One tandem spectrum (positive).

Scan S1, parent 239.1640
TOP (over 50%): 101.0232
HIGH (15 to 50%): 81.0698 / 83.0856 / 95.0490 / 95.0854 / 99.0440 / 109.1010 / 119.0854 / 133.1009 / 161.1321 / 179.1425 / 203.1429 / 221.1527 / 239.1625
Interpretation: Ion formula C14H23O3+; adduct and structure open. Retention 4.7 min.
Annotated peaks: 81.0698 C6H9+; 83.0856 C6H11+; 95.0490 C6H7O+; 95.0854 C7H11+; 99.0440 C5H7O2+; 101.0232 C4H5O3+; 109.1010 C8H13+; 119.0854 C9H11+; 133.1009 C10H13+; 161.1321 C12H17+; 179.1425 C12H19O+; 203.1429 C14H19O+; 221.1527 C14H21O2+; 239.1625 C14H23O3+ (precursor)

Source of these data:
Source given for the study: Homo sapiens
MS platform: Q Exactive
This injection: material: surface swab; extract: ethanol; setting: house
Data set: Homechem LCMS data
